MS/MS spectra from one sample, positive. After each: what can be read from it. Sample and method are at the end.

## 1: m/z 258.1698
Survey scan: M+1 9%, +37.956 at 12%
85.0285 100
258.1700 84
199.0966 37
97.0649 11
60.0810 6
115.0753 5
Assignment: Assigned ions: 199.0966 C10H15O4+, 97.0649 C6H9O+, 85.0285 C4H5O2+, 60.0810 C3H10N+. [M+H]+ of CAR 6:1, C13H23NO4 (rule-based lipid annotation). Retention 5.6 min. Energy setting: 32.

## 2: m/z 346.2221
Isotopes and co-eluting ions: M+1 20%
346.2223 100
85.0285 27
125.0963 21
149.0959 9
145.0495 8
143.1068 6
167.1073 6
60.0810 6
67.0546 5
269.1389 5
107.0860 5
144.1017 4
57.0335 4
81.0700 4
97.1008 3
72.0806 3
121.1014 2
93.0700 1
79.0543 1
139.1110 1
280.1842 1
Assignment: Main product ions: 149.0959 C10H13O+, 125.0963 C8H13O+, 85.0285 C4H5O2+. Lipid: CAR 10:1;O2 (C17H31NO6, [M+H]+). Only the carbons, unsaturation and extra oxygens of the chain are known. Retention 5.7 min. Energy setting: 32.

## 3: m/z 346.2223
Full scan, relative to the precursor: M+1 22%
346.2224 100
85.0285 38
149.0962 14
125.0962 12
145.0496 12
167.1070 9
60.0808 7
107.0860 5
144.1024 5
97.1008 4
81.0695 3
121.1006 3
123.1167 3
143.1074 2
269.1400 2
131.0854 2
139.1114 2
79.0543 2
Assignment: Fragment formulas: 149.0962 C10H13O+, 145.0496 C6H9O4+, 125.0962 C8H13O+, 85.0285 C4H5O2+. [M+H]+ of CAR 10:1;O2, C17H31NO6 (rule-based lipid annotation). Retention 5.6 min. Energy setting: 32.

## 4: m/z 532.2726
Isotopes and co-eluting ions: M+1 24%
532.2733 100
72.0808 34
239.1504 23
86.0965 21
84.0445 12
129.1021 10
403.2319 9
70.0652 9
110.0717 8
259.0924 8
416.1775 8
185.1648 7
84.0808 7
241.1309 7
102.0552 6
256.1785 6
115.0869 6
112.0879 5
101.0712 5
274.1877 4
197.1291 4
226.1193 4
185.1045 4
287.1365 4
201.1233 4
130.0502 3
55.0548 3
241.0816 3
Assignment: Fragments: 239.1504 C11H19N4O2+, 129.1021 C6H13N2O+, 86.0965 C5H12N+, 84.0445 C4H6NO+, 72.0808 C4H10N+, 70.0652 C4H8N+. Ion C21H38N7O9+, likely [M+H]+ of C21H37N7O9; structure open. Class: Polypeptides. Confidence 0.96. Retention 5.7 min. Energy setting: 32.
Ranked candidates for C21H37N7O9 [M+H]+: CC(C)C(N)C(=O)NC(CCCNC(=N)N)C(=O)NC(CCC(=O)O)C(=O)NC(CCC(=O)O)C(=O)O (in silico), p=13% | none of these, p=87%

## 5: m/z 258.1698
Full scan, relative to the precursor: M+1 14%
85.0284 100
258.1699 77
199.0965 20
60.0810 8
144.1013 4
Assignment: Fragments: 199.0965 C10H15O4+, 144.1013 C7H14NO2+, 85.0284 C4H5O2+, 60.0810 C3H10N+. Lipid: CAR 6:1 (C13H23NO4, [M+H]+). Double-bond position and branching are not determined. Retention 5.7 min. Energy setting: 32.

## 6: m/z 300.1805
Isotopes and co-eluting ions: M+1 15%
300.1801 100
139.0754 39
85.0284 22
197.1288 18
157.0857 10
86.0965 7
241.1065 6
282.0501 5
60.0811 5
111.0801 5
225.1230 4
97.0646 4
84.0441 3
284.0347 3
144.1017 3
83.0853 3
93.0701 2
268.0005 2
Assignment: Fragment formulas: 139.0754 C8H11O2+, 85.0284 C4H5O2+. CAR 8:2;O, C15H25NO5, [M+H]+; acylcarnitine by its class-specific fragments. Retention 5.8 min. Energy setting: 32.

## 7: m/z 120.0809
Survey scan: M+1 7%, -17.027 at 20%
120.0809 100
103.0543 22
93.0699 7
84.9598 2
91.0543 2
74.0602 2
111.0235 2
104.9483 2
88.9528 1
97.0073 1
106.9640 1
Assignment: Fragment formulas: 103.0543 C8H7+, 93.0699 C7H9+, 91.0543 C7H7+. The ion is C8H10N+. Confidence 1.00. Retention 5.6 min. Energy setting: 32.

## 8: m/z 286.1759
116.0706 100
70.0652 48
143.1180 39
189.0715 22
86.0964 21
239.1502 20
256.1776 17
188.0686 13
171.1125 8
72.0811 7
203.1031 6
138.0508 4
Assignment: Main product ions: 171.1125 C8H15N2O2+, 143.1180 C7H15N2O+, 116.0706 C5H10NO2+, 86.0964 C5H12N+, 72.0811 C4H10N+, 70.0652 C4H8N+. Ion C13H24N3O4+, likely [M+H]+ of C13H23N3O4; structure open. Confidence 0.95. Retention 5.9 min. Energy setting: 32.
Ranked candidates for C13H23N3O4 [M+H]+: Ala-Val-Pro, CC(N)C(=O)NC(C(=O)N1CCCC1C(=O)O)C(C)C, p=51% | Val-Ala-Pro, CC(NC(=O)C(N)C(C)C)C(=O)N1CCCC1C(=O)O, p=4% | CC(C)CC(N)C(=O)NCC(=O)N1CCCC1C(=O)O, p=4% | none of these, p=41%

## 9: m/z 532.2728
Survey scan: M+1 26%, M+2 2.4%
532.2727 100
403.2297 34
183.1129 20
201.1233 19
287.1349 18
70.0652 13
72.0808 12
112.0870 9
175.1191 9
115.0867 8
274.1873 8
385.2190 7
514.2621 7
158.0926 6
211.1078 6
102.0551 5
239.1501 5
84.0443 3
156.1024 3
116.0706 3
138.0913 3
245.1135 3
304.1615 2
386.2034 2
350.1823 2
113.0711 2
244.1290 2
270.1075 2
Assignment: Peaks explained: 403.2297 C16H31N6O6+, 201.1233 C9H17N2O3+, 183.1129 C9H15N2O2+, 70.0652 C4H8N+. Ion C21H38N7O9+, likely [M+H]+ of C21H37N7O9; structure open. Class: Polypeptides. Confidence 1.00. Retention 5.6 min. Energy setting: 32.
Ranked candidates for C21H37N7O9 [M+H]+: CC(C)C(NC(=O)C(N)CCC(=O)O)C(=O)NC(CCCNC(=N)N)C(=O)NC(CCC(=O)O)C(=O)O (in silico), p=11% | none of these, p=89%

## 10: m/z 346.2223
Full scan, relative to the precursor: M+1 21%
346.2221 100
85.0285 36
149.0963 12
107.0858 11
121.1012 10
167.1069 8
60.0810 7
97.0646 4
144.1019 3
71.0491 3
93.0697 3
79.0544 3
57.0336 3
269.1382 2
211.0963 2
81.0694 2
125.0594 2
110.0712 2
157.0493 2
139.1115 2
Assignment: Assigned ions: 167.1069 C10H15O2+, 149.0963 C10H13O+, 121.1012 C9H13+, 107.0858 C8H11+, 85.0285 C4H5O2+, 60.0810 C3H10N+. Lipid: CAR 10:1;O2 (C17H31NO6, [M+H]+). Retention 5.7 min. Energy setting: 32.

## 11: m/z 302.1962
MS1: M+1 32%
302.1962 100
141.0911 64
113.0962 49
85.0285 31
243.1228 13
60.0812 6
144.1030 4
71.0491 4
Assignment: Fragments: 243.1228 C12H19O5+, 141.0911 C8H13O2+, 113.0962 C7H13O+, 85.0285 C4H5O2+. Fragments are those of a acylcarnitine. Mass fits CAR 8:1;O, C15H27NO5, as [M+H]+. Retention 5.7 min. Energy setting: 32.

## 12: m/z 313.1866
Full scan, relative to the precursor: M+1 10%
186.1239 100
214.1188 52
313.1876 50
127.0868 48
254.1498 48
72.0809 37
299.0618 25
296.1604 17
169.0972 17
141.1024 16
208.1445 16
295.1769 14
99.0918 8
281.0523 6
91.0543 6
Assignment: Fragments: 214.1188 C9H16N3O3+, 186.1239 C8H16N3O2+. The ion is C14H25N4O4+. Confidence 0.99. Retention 5.7 min. Energy setting: 32.

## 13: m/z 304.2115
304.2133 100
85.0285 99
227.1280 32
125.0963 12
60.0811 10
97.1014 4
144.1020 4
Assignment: Fragments: 227.1280 C12H19O4+, 85.0285 C4H5O2+. Lipid CAR 8:0;O (C15H29NO5, [M+H]+); chains and positions are not fixed. Confidence 0.92. Retention 5.7 min. Energy setting: 32.

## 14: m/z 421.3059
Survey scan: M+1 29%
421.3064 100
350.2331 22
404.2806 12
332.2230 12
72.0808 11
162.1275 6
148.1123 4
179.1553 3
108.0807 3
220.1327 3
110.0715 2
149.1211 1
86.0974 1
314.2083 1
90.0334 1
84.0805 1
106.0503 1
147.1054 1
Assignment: Best ion formula, uncertain: C24H41N2O4+. Confidence 0.68. Retention 5.8 min. Energy setting: 32.

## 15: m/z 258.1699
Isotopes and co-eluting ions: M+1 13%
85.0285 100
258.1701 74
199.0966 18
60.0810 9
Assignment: Peaks explained: 199.0966 C10H15O4+, 85.0285 C4H5O2+, 60.0810 C3H10N+. Level 3: CAR 6:1 | C13H23NO4 | [M+H]+. Retention 5.9 min. Energy setting: 32.

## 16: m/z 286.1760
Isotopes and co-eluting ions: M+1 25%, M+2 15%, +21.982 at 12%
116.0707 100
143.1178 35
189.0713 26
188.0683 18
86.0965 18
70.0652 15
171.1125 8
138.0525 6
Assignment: Peaks explained: 171.1125 C8H15N2O2+, 143.1178 C7H15N2O+, 116.0707 C5H10NO2+, 86.0965 C5H12N+, 70.0652 C4H8N+. Ion C13H24N3O4+, likely [M+H]+ of C13H23N3O4; structure open. Class: Carboxylic acids and derivatives. Confidence 0.96. Retention 5.8 min. Energy setting: 32.
Ranked candidates for C13H23N3O4 [M+H]+: Ala-Val-Pro, CC(N)C(=O)NC(C(=O)N1CCCC1C(=O)O)C(C)C, p=51% | Val-Ala-Pro, CC(NC(=O)C(N)C(C)C)C(=O)N1CCCC1C(=O)O, p=4% | CC(C)CC(N)C(=O)NCC(=O)N1CCCC1C(=O)O, p=4% | none of these, p=41%

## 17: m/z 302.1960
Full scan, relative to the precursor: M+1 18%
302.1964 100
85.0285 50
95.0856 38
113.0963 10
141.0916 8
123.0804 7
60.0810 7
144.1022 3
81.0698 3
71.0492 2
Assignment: Main product ions: 141.0916 C8H13O2+, 123.0804 C8H11O+, 113.0963 C7H13O+, 95.0856 C7H11+, 85.0285 C4H5O2+, 60.0810 C3H10N+. [M+H]+ of CAR 8:1;O, C15H27NO5 (rule-based lipid annotation). Retention 5.6 min. Energy setting: 32.

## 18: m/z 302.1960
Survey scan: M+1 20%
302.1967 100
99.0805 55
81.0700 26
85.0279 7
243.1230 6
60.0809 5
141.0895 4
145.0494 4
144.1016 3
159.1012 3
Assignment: Fragments: 99.0805 C6H11O+, 85.0279 C4H5O2+, 81.0700 C6H9+. The ion is C15H28NO5+. Confidence 1.00. Retention 5.8 min. Energy setting: 32.

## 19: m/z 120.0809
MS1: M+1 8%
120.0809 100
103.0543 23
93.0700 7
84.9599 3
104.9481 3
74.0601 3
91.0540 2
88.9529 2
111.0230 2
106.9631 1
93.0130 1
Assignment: Fragments: 103.0543 C8H7+, 93.0700 C7H9+. The ion is C8H10N+. Confidence 1.00. Retention 5.8 min. Energy setting: 32.

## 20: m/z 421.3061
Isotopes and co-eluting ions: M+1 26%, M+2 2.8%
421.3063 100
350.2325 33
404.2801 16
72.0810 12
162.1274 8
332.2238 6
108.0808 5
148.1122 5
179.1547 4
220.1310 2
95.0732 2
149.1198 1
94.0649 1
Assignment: Assigned ions: 404.2801 C24H38NO4+, 350.2325 C20H32NO4+, 162.1274 C11H16N+, 72.0810 C4H10N+. Best ion formula, uncertain: C24H41N2O4+. Confidence 0.68. Retention 5.7 min. Energy setting: 32.

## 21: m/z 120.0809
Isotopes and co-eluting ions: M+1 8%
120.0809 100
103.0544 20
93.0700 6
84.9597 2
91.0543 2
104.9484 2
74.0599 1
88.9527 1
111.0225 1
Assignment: Main product ions: 103.0544 C8H7+, 93.0700 C7H9+, 91.0543 C7H7+. The ion is C8H10N+. Confidence 1.00. Retention 5.9 min. Energy setting: 32.

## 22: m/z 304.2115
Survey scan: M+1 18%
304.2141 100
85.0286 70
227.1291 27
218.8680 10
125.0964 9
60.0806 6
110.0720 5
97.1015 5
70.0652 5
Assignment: Peaks explained: 125.0964 C8H13O+, 97.1015 C7H13+, 85.0286 C4H5O2+, 70.0652 C4H8N+, 60.0806 C3H10N+. Lipid: CAR 8:0;O (C15H29NO5, [M+H]+). Retention 5.8 min. Energy setting: 32.

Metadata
Organism or sample type: Homo sapiens
Mass spectrometer: Thermo Q Exactive HF-X Orbitrap
Birth outcome: Not-live birth
Clinical group: normal semen quality
Material: seminal plasma
Sample metadata: seminal quality: NSQ
Study: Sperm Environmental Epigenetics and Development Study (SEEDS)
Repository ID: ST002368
